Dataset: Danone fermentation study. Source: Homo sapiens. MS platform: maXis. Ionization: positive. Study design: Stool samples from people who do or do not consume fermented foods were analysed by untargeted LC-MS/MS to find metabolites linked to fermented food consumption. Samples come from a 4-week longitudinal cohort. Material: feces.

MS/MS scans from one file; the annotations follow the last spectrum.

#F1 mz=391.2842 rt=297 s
391.283 Th / 25 = C24H39O4+ precursor
374.276 Th / 25
373.274 Th / 100 = C24H37O3+ (H2O lost)
356.267 Th / 22
355.263 Th / 83 = C24H35O2+ (2 H2O lost)
338.255 Th / 6
337.253 Th / 17 = C24H33O+ (3 H2O lost)
319.244 Th / 7
310.261 Th / 15
309.257 Th / 64 = C23H33+ (CH6O4 lost)
245.154 Th / 6 = C16H21O2+ (C8H18O2 lost)
215.178 Th / 8
213.163 Th / 9 = C16H21+ (C8H18O4 lost)
199.147 Th / 8 = C15H19+ (C9H20O4 lost)
173.132 Th / 5
161.132 Th / 7 = C12H17+
159.117 Th / 5
149.133 Th / 7
147.116 Th / 7
145.102 Th / 19 = C11H13+
133.101 Th / 4
#F2 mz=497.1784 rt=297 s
497.177 Th / 100 = C25H30NaO9+ precursor
495.161 Th / 1
435.250 Th / 1
382.096 Th / 4
381.094 Th / 12 = C19H18NaO7+ (C6H12O2 lost)
305.098 Th / 1 = C14H18NaO6+ (C11H12O3 lost)
251.088 Th / 1 = C11H16NaO5+
234.081 Th / 1
233.077 Th / 14 = C11H14NaO4+
157.082 Th / 1
#F3 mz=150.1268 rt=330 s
150.127 Th / 100 = C10H16N+ precursor
148.108 Th / 1
135.104 Th / 15 = C9H13N+•
134.091 Th / 2
122.015 Th / 2
105.033 Th / 8
#F4 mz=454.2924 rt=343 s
452.309 Th / 13
451.234 Th / 11
436.274 Th / 13
423.177 Th / 12
406.213 Th / 8
389.136 Th / 7
385.285 Th / 15
371.344 Th / 9
357.145 Th / 7
355.260 Th / 9 = C17H40O5P+ (C4H5NO2 lost)
337.117 Th / 11
315.272 Th / 8
313.272 Th / 100 = C19H37O3+ (C2H8NO4P lost)
285.971 Th / 9
282.275 Th / 17
251.073 Th / 7
229.039 Th / 8
216.067 Th / 8
215.179 Th / 8 = C16H23+
183.005 Th / 8 = C4H8O6P+
181.014 Th / 7
180.987 Th / 8
154.048 Th / 9
140.069 Th / 7
139.106 Th / 8
129.074 Th / 10
120.987 Th / 7
109.099 Th / 10
#F5 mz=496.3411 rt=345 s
496.343 Th / 100 = C24H51NO7P+ precursor
494.348 Th / 3
479.343 Th / 4
477.381 Th / 3
413.361 Th / 3
258.112 Th / 5
186.074 Th / 4
185.076 Th / 5
184.072 Th / 79 = C5H15NO4P+
125.000 Th / 4 = C2H6O4P+
104.105 Th / 26
86.097 Th / 5 = C5H12N+
81.074 Th / 4

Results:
F1 (391.2842): Level 3: C24H38O4 | [M+H]+ | 12-Ketolithocholic acid or isomer | CC(CCC(=O)O)C1CCC2C3CCC4CC(O)CCC4(C)C3CC(=O)C12C
F2 (497.1784): Likely formula C25H30O9 ([M+Na]+, ion C25H30NaO9+). Likely class: Benzene and substituted derivatives. Estimated probability 0.91.
F3 (150.1268): Ion formula C10H16N+; adduct and structure open. Estimated probability 0.90.
F4 (454.2924): [M+H]+ of LPE 16:0, C21H44NO7P (rule-based lipid annotation).
F5 (496.3411): [M+H]+ of LPC 16:0, C24H50NO7P (rule-based lipid annotation). Branching and the place of the chain on the backbone are not determined.
